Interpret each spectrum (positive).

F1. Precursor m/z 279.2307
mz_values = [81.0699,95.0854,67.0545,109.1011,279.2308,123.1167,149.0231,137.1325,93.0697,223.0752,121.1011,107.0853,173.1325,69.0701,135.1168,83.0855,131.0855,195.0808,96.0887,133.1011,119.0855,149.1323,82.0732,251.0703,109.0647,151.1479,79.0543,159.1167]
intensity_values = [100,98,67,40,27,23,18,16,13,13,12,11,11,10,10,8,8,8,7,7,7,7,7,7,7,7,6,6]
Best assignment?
Composition C18H31O2+; not identified further. Likely class: Fatty Acyls. Confidence 1.00. Observed at 309 s.
Annotated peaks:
  279.2308 C18H31O2+ precursor
  151.1479 C11H19+ (loss of C7H12O2)
  149.1323 C11H17+ (loss of C7H14O2)
  137.1325 C10H17+ (loss of C8H14O2)
  135.1168 C10H15+ (loss of C8H16O2)
  133.1011 C10H13+ (loss of C8H18O2)
  131.0855 C10H11+ (loss of C8H20O2)
  123.1167 C9H15+ (loss of C9H16O2)
  121.1011 C9H13+ (loss of C9H18O2)
  119.0855 C9H11+ (loss of C9H20O2)
  109.1011 C8H13+ (loss of C10H18O2)
  109.0647 C7H9O+ (loss of C11H22O)
  107.0853 C8H11+ (loss of C10H20O2)
  95.0854 C7H11+ (loss of C11H20O2)
  93.0697 C7H9+ (loss of C11H22O2)
  83.0855 C6H11+ (loss of C12H20O2)
  81.0699 C6H9+ (loss of C12H22O2)
  79.0543 C6H7+
  69.0701 C5H9+
  67.0545 C5H7+

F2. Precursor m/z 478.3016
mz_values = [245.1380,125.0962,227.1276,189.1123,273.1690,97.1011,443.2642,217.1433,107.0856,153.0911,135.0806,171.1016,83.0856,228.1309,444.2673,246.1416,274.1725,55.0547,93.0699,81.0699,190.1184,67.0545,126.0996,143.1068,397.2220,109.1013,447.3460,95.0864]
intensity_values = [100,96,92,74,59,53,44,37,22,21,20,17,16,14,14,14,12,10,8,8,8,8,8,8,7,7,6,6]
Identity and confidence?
Likely formula C23H40O9 ([M+NH4]+, ion C23H44NO9+). Likely class: Glycerolipids. Confidence 0.98. Observed at 284 s.
Possible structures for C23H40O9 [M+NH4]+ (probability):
  CCOC(=O)CCCCCCCC(=O)OCC(O)COC(=O)CCCCCCCC(=O)O (in silico): 8%
  CCOC(=O)CCCCCCCC(=O)OCC(CO)OC(=O)CCCCCCCC(=O)O (in silico): 6%
  CCOC(=O)CCCCCCCC(=O)OC(CO)COC(=O)CCCCCCCC(=O)O (in silico): 3%
  none of these: 83%
Annotated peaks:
  443.2642 C23H39O8+ (loss of H2O + NH3)
  397.2220 C21H33O7+ (loss of C2H11NO2)
  273.1690 C14H25O5+
  245.1380 C12H21O5+
  227.1276 C12H19O4+
  217.1433 C11H21O4+
  189.1123 C9H17O4+
  171.1016 C9H15O3+
  153.0911 C9H13O2+
  143.1068 C8H15O2+
  135.0806 C9H11O+
  109.1013 C8H13+
  107.0856 C8H11+
  97.1011 C7H13+
  95.0864 C7H11+
  93.0699 C7H9+
  83.0856 C6H11+
  81.0699 C6H9+
  67.0545 C5H7+
  55.0547 C4H7+

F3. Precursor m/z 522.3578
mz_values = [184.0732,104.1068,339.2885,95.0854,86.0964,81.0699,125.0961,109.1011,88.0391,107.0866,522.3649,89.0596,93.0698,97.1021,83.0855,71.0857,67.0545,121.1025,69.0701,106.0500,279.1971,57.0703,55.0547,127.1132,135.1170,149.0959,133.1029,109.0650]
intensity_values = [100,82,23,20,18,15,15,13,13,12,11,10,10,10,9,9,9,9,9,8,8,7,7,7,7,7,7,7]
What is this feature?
Lipid: LPC 18:1 (C26H52NO7P, [M+H]+). Observed at 312 s.
Annotated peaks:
  339.2885 C21H39O3+ (loss of C5H14NO4P)
  279.1971 C17H27O3+
  184.0732 C5H15NO4P+
  149.0959 C10H13O+
  135.1170 C10H15+
  109.1011 C8H13+
  109.0650 C7H9O+
  107.0866 C8H11+
  106.0500 C3H8NO3+
  104.1068 C5H14NO+
  97.1021 C7H13+
  95.0854 C7H11+
  93.0698 C7H9+
  88.0391 C3H6NO2+
  86.0964 C5H12N+
  83.0855 C6H11+
  81.0699 C6H9+
  71.0857 C5H11+
  69.0701 C5H9+
  67.0545 C5H7+
  57.0703 C4H9+
  55.0547 C4H7+

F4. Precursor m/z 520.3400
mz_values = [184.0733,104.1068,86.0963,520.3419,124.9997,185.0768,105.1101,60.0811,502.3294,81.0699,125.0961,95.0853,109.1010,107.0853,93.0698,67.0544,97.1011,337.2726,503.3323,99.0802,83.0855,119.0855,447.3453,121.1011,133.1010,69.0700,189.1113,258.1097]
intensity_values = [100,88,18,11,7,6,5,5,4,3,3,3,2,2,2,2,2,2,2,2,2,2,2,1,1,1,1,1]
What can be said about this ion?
Level 3: LPC 18:2 | C26H50NO7P | [M+H]+. The chain is known only by its carbons and double bonds. Observed at 302 s.
Annotated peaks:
  520.3419 C26H51NO7P+ precursor
  502.3294 C26H49NO6P+ (loss of H2O)
  184.0733 C5H15NO4P+
  124.9997 C2H6O4P+
  104.1068 C5H14NO+
  86.0963 C5H12N+
  60.0811 C3H10N+

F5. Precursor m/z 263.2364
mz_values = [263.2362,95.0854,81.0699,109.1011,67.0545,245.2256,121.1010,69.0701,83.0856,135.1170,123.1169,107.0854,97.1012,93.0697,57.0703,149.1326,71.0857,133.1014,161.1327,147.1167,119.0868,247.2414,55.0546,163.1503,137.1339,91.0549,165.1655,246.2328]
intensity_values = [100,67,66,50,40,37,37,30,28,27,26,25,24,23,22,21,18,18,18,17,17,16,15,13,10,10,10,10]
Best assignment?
Composition C18H31O+; not identified further. Likely class: Fatty Acyls. Confidence 1.00. Observed at 324 s.
Annotated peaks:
  263.2362 C18H31O+ precursor
  246.2328 C18H30+•
  245.2256 C18H29+ (loss of H2O)
  161.1327 C12H17+ (loss of C6H14O)
  149.1326 C11H17+ (loss of C7H14O)
  147.1167 C11H15+ (loss of C7H16O)
  135.1170 C10H15+ (loss of C8H16O)
  133.1014 C10H13+ (loss of C8H18O)
  123.1169 C9H15+ (loss of C9H16O)
  121.1010 C9H13+ (loss of C9H18O)
  109.1011 C8H13+ (loss of C10H18O)
  107.0854 C8H11+ (loss of C10H20O)
  97.1012 C7H13+ (loss of C11H18O)
  95.0854 C7H11+ (loss of C11H20O)
  93.0697 C7H9+ (loss of C11H22O)
  91.0549 C7H7+ (loss of C11H24O)
  83.0856 C6H11+ (loss of C12H20O)
  81.0699 C6H9+ (loss of C12H22O)
  71.0857 C5H11+ (loss of C13H20O)
  69.0701 C5H9+ (loss of C13H22O)
  67.0545 C5H7+ (loss of C13H24O)
  57.0703 C4H9+
  55.0546 C4H7+

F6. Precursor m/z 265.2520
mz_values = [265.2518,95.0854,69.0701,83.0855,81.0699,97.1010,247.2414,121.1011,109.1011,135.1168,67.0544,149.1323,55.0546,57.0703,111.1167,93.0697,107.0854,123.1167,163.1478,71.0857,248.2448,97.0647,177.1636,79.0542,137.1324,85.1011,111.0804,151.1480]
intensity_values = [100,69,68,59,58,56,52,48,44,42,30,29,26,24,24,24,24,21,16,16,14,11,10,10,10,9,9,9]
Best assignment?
Composition C18H33O+; not identified further. Confidence 1.00. Observed at 320 s.
Annotated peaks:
  265.2518 C18H33O+ precursor
  247.2414 C18H31+ (loss of H2O)
  177.1636 C13H21+ (loss of C5H12O)
  163.1478 C12H19+ (loss of C6H14O)
  151.1480 C11H19+ (loss of C7H14O)
  149.1323 C11H17+ (loss of C7H16O)
  137.1324 C10H17+ (loss of C8H16O)
  135.1168 C10H15+ (loss of C8H18O)
  123.1167 C9H15+ (loss of C9H18O)
  121.1011 C9H13+ (loss of C9H20O)
  111.1167 C8H15+ (loss of C10H18O)
  111.0804 C7H11O+ (loss of C11H22)
  109.1011 C8H13+ (loss of C10H20O)
  107.0854 C8H11+ (loss of C10H22O)
  97.1010 C7H13+ (loss of C11H20O)
  97.0647 C6H9O+ (loss of C12H24)
  95.0854 C7H11+ (loss of C11H22O)
  93.0697 C7H9+ (loss of C11H24O)
  85.1011 C6H13+ (loss of C12H20O)
  83.0855 C6H11+ (loss of C12H22O)
  81.0699 C6H9+ (loss of C12H24O)
  79.0542 C6H7+ (loss of C12H26O)
  71.0857 C5H11+ (loss of C13H22O)
  69.0701 C5H9+ (loss of C13H24O)
  67.0544 C5H7+ (loss of C13H26O)
  57.0703 C4H9+
  55.0546 C4H7+

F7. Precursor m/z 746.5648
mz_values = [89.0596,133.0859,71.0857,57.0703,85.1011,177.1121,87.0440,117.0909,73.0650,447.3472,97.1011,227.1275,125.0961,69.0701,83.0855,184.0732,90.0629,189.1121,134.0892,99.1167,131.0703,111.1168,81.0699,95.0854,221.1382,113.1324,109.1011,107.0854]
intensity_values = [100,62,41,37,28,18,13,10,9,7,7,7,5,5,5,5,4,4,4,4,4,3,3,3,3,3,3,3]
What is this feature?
Likely formula C37H76O13 ([M+NH4]+, ion C37H80NO13+). Likely class: Organooxygen compounds. Confidence 0.97. Observed at 323 s.
Possible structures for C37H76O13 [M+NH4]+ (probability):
  CCCCCCCCCCCCCOCCOCCOCCOCCOCCOCCOCCOCCOCCOCCOCCOCCO: 30%
  CC(C)CCCCCCCCCCOCCOCCOCCOCCOCCOCCOCCOCCOCCOCCOCCOCCO: 6%
  none of these: 64%
Annotated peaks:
  227.1275 C12H19O4+
  177.1121 C8H17O4+
  133.0859 C6H13O3+
  117.0909 C6H13O2+
  97.1011 C7H13+
  89.0596 C4H9O2+
  87.0440 C4H7O2+
  85.1011 C6H13+
  83.0855 C6H11+
  73.0650 C4H9O+
  71.0857 C5H11+
  69.0701 C5H9+
  57.0703 C4H9+

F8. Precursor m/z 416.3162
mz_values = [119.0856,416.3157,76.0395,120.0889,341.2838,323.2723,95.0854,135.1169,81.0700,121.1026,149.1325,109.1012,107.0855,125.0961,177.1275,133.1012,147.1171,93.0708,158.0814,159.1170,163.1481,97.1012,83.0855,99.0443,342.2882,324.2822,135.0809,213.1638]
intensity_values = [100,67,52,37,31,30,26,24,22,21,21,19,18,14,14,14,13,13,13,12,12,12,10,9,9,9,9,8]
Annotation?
Composition C26H42NO3+; not identified further. Likely class: Steroids and steroid derivatives. Confidence 1.00. Observed at 291 s.
Annotated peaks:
  416.3157 C26H42NO3+ precursor
  341.2838 C24H37O+ (loss of C2H5NO2)
  323.2723 C24H35+ (loss of C2H7NO3)
  213.1638 C16H21+
  177.1275 C12H17O+
  163.1481 C12H19+
  159.1170 C12H15+
  158.0814 C7H12NO3+
  149.1325 C11H17+
  147.1171 C11H15+
  135.1169 C10H15+
  135.0809 C9H11O+
  133.1012 C10H13+
  119.0856 C9H11+
  109.1012 C8H13+
  107.0855 C8H11+
  99.0443 C5H7O2+
  97.1012 C7H13+
  95.0854 C7H11+
  93.0708 C7H9+
  83.0855 C6H11+
  81.0700 C6H9+
  76.0395 C2H6NO2+

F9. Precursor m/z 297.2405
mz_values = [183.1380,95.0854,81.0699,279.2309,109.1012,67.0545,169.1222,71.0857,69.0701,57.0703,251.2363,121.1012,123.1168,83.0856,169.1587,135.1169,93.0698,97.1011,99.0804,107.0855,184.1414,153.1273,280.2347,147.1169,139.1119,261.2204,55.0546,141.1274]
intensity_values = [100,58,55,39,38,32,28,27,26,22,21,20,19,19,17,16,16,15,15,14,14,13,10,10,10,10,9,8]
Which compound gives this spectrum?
Composition C18H33O3+; not identified further. Confidence 1.00. Observed at 318 s.
Annotated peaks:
  279.2309 C18H31O2+ (loss of H2O)
  261.2204 C18H29O+ (loss of 2 H2O)
  251.2363 C17H31O+ (loss of CH2O2)
  183.1380 C11H19O2+ (loss of C7H14O)
  169.1587 C11H21O+ (loss of C7H12O2)
  169.1222 C10H17O2+ (loss of C8H16O)
  153.1273 C10H17O+ (loss of C8H16O2)
  147.1169 C11H15+ (loss of C7H18O3)
  141.1274 C9H17O+ (loss of C9H16O2)
  139.1119 C9H15O+ (loss of C9H18O2)
  135.1169 C10H15+ (loss of C8H18O3)
  123.1168 C9H15+ (loss of C9H18O3)
  121.1012 C9H13+ (loss of C9H20O3)
  109.1012 C8H13+ (loss of C10H20O3)
  107.0855 C8H11+ (loss of C10H22O3)
  99.0804 C6H11O+ (loss of C12H22O2)
  97.1011 C7H13+
  95.0854 C7H11+
  93.0698 C7H9+
  83.0856 C6H11+
  81.0699 C6H9+
  71.0857 C5H11+
  69.0701 C5H9+
  67.0545 C5H7+
  57.0703 C4H9+
  55.0546 C4H7+

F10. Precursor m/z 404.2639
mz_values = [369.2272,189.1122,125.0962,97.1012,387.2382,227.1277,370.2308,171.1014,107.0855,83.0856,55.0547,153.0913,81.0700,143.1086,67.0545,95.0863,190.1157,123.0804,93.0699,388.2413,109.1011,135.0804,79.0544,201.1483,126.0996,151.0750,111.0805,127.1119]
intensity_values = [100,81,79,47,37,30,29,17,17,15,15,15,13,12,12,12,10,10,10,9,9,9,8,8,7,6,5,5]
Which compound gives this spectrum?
Likely formula C20H34O7 ([M+NH4]+, ion C20H38NO7+). Confidence 0.96. Observed at 289 s.
Annotated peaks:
  387.2382 C20H35O7+ (loss of NH3)
  369.2272 C20H33O6+ (loss of H2O + NH3)
  227.1277 C12H19O4+ (loss of C8H19NO3)
  201.1483 C11H21O3+
  189.1122 C9H17O4+
  171.1014 C9H15O3+
  153.0913 C9H13O2+
  151.0750 C9H11O2+
  135.0804 C9H11O+
  127.1119 C8H15O+
  111.0805 C7H11O+
  109.1011 C8H13+
  107.0855 C8H11+
  97.1012 C7H13+
  95.0863 C7H11+
  93.0699 C7H9+
  83.0856 C6H11+
  81.0700 C6H9+
  79.0544 C6H7+
  67.0545 C5H7+
  55.0547 C4H7+

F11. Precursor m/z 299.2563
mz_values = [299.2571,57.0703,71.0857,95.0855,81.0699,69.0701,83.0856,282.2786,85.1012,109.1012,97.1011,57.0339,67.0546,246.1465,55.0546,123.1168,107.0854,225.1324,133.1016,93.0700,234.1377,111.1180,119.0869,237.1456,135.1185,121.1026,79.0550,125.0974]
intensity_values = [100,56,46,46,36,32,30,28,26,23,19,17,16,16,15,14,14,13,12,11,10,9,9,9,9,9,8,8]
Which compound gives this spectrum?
Composition C18H35O3+; not identified further. Likely class: Glycerolipids. Confidence 0.99. Observed at 295 s.
Annotated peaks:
  299.2571 C18H35O3+ precursor
  133.1016 C10H13+ (loss of C8H22O3)
  123.1168 C9H15+ (loss of C9H20O3)
  111.1180 C8H15+ (loss of C10H20O3)
  109.1012 C8H13+ (loss of C10H22O3)
  107.0854 C8H11+ (loss of C10H24O3)
  97.1011 C7H13+
  95.0855 C7H11+
  93.0700 C7H9+
  85.1012 C6H13+
  83.0856 C6H11+
  81.0699 C6H9+
  79.0550 C6H7+
  71.0857 C5H11+
  69.0701 C5H9+
  67.0546 C5H7+
  57.0703 C4H9+
  57.0339 C3H5O+
  55.0546 C4H7+

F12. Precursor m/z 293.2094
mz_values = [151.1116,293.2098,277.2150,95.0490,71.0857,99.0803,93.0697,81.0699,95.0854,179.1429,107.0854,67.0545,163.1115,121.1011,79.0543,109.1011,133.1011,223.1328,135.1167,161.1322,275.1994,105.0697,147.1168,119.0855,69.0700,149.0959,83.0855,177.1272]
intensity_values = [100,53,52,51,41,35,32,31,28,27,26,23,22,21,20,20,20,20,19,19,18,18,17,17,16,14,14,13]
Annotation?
Composition C18H29O3+; not identified further. Confidence 1.00. Observed at 312 s.
Annotated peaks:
  293.2098 C18H29O3+ precursor
  275.1994 C18H27O2+ (loss of H2O)
  223.1328 C13H19O3+ (loss of C5H10)
  179.1429 C12H19O+ (loss of C6H10O2)
  177.1272 C12H17O+ (loss of C6H12O2)
  163.1115 C11H15O+ (loss of C7H14O2)
  161.1322 C12H17+ (loss of C6H12O3)
  151.1116 C10H15O+ (loss of C8H14O2)
  149.0959 C10H13O+ (loss of C8H16O2)
  147.1168 C11H15+ (loss of C7H14O3)
  135.1167 C10H15+ (loss of C8H14O3)
  133.1011 C10H13+ (loss of C8H16O3)
  121.1011 C9H13+ (loss of C9H16O3)
  119.0855 C9H11+ (loss of C9H18O3)
  109.1011 C8H13+ (loss of C10H16O3)
  107.0854 C8H11+ (loss of C10H18O3)
  105.0697 C8H9+ (loss of C10H20O3)
  99.0803 C6H11O+ (loss of C12H18O2)
  95.0854 C7H11+ (loss of C11H18O3)
  95.0490 C6H7O+ (loss of C12H22O2)
  93.0697 C7H9+
  83.0855 C6H11+
  81.0699 C6H9+
  79.0543 C6H7+
  71.0857 C5H11+
  69.0700 C5H9+
  67.0545 C5H7+

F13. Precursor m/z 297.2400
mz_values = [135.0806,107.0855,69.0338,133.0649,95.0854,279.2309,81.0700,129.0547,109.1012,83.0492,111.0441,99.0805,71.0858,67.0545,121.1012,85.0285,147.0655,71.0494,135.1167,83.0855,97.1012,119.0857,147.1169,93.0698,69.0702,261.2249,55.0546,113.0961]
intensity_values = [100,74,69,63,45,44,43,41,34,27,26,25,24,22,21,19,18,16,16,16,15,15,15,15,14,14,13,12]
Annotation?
Composition C18H33O3+; not identified further. Confidence 0.92. Observed at 286 s.
Annotated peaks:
  279.2309 C18H31O2+ (loss of H2O)
  147.1169 C11H15+ (loss of C7H18O3)
  135.1167 C10H15+ (loss of C8H18O3)
  135.0806 C9H11O+ (loss of C9H22O2)
  133.0649 C9H9O+ (loss of C9H24O2)
  129.0547 C6H9O3+ (loss of C12H24)
  121.1012 C9H13+ (loss of C9H20O3)
  119.0857 C9H11+ (loss of C9H22O3)
  113.0961 C7H13O+ (loss of C11H20O2)
  111.0441 C6H7O2+ (loss of C12H26O)
  109.1012 C8H13+ (loss of C10H20O3)
  107.0855 C8H11+ (loss of C10H22O3)
  99.0805 C6H11O+ (loss of C12H22O2)
  97.1012 C7H13+
  95.0854 C7H11+
  93.0698 C7H9+
  85.0285 C4H5O2+
  83.0855 C6H11+
  83.0492 C5H7O+
  81.0700 C6H9+
  71.0858 C5H11+
  71.0494 C4H7O+
  69.0702 C5H9+
  69.0338 C4H5O+
  67.0545 C5H7+
  55.0546 C4H7+

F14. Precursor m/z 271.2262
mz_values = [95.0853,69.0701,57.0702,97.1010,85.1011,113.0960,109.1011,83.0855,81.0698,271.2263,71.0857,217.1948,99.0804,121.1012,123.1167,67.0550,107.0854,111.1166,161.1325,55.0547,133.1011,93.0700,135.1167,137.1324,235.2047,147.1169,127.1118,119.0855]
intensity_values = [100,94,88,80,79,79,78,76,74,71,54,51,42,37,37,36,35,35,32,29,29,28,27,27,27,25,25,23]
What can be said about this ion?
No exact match. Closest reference: FA 18:2;O ([M+H]+ 297.2424), shifted by -26.0157 (-C2H2). Formula C16H30O3, [M+H]+. Probably C2H2 fewer; the site is not known. Treat the relationship as a lead only. Observed at 311 s.
Annotated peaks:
  271.2263 C16H31O3+ precursor
  235.2047 C16H27O+ (loss of 2 H2O)
  217.1948 C16H25+ (loss of 3 H2O)
  147.1169 C11H15+ (loss of C5H16O3)
  137.1324 C10H17+ (loss of C6H14O3)
  135.1167 C10H15+ (loss of C6H16O3)
  133.1011 C10H13+ (loss of C6H18O3)
  127.1118 C8H15O+ (loss of C8H16O2)
  123.1167 C9H15+ (loss of C7H16O3)
  121.1012 C9H13+ (loss of C7H18O3)
  119.0855 C9H11+ (loss of C7H20O3)
  113.0960 C7H13O+ (loss of C9H18O2)
  111.1166 C8H15+ (loss of C8H16O3)
  109.1011 C8H13+ (loss of C8H18O3)
  107.0854 C8H11+ (loss of C8H20O3)
  99.0804 C6H11O+ (loss of C10H20O2)
  97.1010 C7H13+ (loss of C9H18O3)
  95.0853 C7H11+ (loss of C9H20O3)
  93.0700 C7H9+ (loss of C9H22O3)
  85.1011 C6H13+ (loss of C10H18O3)
  83.0855 C6H11+ (loss of C10H20O3)
  81.0698 C6H9+ (loss of C10H22O3)
  71.0857 C5H11+
  69.0701 C5H9+
  67.0550 C5H7+
  57.0702 C4H9+
  55.0547 C4H7+

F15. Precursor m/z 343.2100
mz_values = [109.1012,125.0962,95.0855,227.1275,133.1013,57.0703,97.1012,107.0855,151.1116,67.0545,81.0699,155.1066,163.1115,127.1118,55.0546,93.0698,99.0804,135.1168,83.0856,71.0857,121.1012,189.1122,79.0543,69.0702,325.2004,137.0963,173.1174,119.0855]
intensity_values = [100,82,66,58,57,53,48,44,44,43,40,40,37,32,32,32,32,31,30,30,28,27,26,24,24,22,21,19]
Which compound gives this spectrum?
Composition C18H31O6+; not identified further. Confidence 0.96. Observed at 294 s.
Annotated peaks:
  325.2004 C18H29O5+ (loss of H2O)
  227.1275 C12H19O4+ (loss of C6H12O2)
  189.1122 C9H17O4+ (loss of C9H14O2)
  173.1174 C9H17O3+ (loss of C9H14O3)
  163.1115 C11H15O+ (loss of C7H16O5)
  155.1066 C9H15O2+ (loss of C9H16O4)
  151.1116 C10H15O+ (loss of C8H16O5)
  137.0963 C9H13O+
  135.1168 C10H15+
  133.1013 C10H13+
  127.1118 C8H15O+
  121.1012 C9H13+
  119.0855 C9H11+
  109.1012 C8H13+
  107.0855 C8H11+
  99.0804 C6H11O+
  97.1012 C7H13+
  95.0855 C7H11+
  93.0698 C7H9+
  83.0856 C6H11+
  81.0699 C6H9+
  79.0543 C6H7+
  71.0857 C5H11+
  69.0702 C5H9+
  67.0545 C5H7+
  57.0703 C4H9+
  55.0546 C4H7+

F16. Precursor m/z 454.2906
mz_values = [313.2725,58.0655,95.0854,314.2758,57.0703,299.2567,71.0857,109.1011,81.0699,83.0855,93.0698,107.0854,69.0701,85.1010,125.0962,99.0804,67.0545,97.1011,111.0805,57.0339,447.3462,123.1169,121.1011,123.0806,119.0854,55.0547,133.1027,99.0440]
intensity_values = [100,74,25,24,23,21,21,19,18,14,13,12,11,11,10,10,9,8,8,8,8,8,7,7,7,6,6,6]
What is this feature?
lysophosphatidylethanolamine; LPE 16:0; C21H44NO7P; [M+H]+. Observed at 301 s.
Annotated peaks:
  313.2725 C19H37O3+ (loss of C2H8NO4P)
  299.2567 C18H35O3+ (loss of C3H10NO4P)
  123.1169 C9H15+
  121.1011 C9H13+
  119.0854 C9H11+
  111.0805 C7H11O+
  109.1011 C8H13+
  107.0854 C8H11+
  99.0804 C6H11O+
  99.0440 C5H7O2+
  97.1011 C7H13+
  95.0854 C7H11+
  93.0698 C7H9+
  85.1010 C6H13+
  83.0855 C6H11+
  81.0699 C6H9+
  71.0857 C5H11+
  69.0701 C5H9+
  67.0545 C5H7+
  58.0655 C3H8N+
  57.0703 C4H9+
  57.0339 C3H5O+
  55.0547 C4H7+

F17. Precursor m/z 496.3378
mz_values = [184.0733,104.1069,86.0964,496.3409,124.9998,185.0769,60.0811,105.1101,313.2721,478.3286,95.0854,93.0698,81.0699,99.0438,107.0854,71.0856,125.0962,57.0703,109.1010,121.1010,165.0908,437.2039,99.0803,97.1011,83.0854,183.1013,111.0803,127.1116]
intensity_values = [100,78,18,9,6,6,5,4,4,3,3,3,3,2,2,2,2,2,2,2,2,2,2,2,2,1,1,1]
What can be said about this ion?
[M+H]+ of LPC 16:0, C24H50NO7P (rule-based lipid annotation). Observed at 305 s.
Annotated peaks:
  496.3409 C24H51NO7P+ precursor
  184.0733 C5H15NO4P+
  124.9998 C2H6O4P+
  104.1069 C5H14NO+
  86.0964 C5H12N+
  60.0811 C3H10N+

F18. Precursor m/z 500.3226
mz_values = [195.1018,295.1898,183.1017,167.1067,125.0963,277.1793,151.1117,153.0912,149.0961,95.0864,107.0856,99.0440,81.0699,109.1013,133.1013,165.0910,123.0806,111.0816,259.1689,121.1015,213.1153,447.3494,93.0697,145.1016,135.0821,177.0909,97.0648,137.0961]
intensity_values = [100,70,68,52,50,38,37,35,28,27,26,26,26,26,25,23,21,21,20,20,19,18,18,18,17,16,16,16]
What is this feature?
Likely formula C26H42O8 ([M+NH4]+, ion C26H46NO8+). Confidence 0.95. Observed at 285 s.
Annotated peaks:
  295.1898 C17H27O4+
  277.1793 C17H25O3+
  259.1689 C17H23O2+
  213.1153 C14H15NO+•
  195.1018 C11H15O3+
  183.1017 C10H15O3+
  177.0909 C11H13O2+
  167.1067 C10H15O2+
  165.0910 C10H13O2+
  153.0912 C9H13O2+
  151.1117 C10H15O+
  149.0961 C10H13O+
  145.1016 C11H13+
  137.0961 C9H13O+
  133.1013 C10H13+
  121.1015 C9H13+
  109.1013 C8H13+
  107.0856 C8H11+
  99.0440 C5H7O2+
  97.0648 C6H9O+
  95.0864 C7H11+
  93.0697 C7H9+
  81.0699 C6H9+

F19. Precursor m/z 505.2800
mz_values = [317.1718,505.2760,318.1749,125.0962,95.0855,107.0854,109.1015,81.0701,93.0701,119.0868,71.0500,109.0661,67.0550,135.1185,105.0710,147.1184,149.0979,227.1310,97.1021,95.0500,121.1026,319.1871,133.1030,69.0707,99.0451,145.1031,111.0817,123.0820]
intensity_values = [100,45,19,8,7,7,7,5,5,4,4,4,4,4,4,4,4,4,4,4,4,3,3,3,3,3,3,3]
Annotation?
Likely formula C26H42O8 ([M+Na]+, ion C26H42NaO8+). Confidence 0.94. Observed at 284 s.
Annotated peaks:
  505.2760 C26H42NaO8+ precursor
  317.1718 C17H26NaO4+ (loss of C9H16O4)
  109.1015 C8H13+
  107.0854 C8H11+
  95.0855 C7H11+
  93.0701 C7H9+
  81.0701 C6H9+
  71.0500 C4H7O+

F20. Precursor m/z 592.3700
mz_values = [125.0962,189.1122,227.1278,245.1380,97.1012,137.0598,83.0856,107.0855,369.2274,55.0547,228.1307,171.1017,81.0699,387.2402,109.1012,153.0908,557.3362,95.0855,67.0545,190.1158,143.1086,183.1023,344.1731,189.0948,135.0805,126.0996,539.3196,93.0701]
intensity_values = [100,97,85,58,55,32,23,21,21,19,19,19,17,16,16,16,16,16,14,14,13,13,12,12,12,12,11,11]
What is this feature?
Likely formula C29H50O11 ([M+NH4]+, ion C29H54NO11+). Confidence 0.95. Observed at 290 s.
Annotated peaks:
  539.3196 C29H47O9+ (loss of 2 H2O + NH3)
  387.2402 C20H35O7+
  369.2274 C20H33O6+
  245.1380 C12H21O5+
  227.1278 C12H19O4+
  189.1122 C9H17O4+
  183.1023 C10H15O3+
  171.1017 C9H15O3+
  153.0908 C9H13O2+
  137.0598 C8H9O2+
  135.0805 C9H11O+
  109.1012 C8H13+
  107.0855 C8H11+
  97.1012 C7H13+
  95.0855 C7H11+
  93.0701 C7H9+
  83.0856 C6H11+
  81.0699 C6H9+
  67.0545 C5H7+
  55.0547 C4H7+

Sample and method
Species: Homo sapiens
Mass spectrometer: Q Exactive
Preparation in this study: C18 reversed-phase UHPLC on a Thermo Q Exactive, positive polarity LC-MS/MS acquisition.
Material: feces
Method: C18 RP-UHPLC, positive mode, Q Exactive
Title: ONR HumanStudy
MassIVE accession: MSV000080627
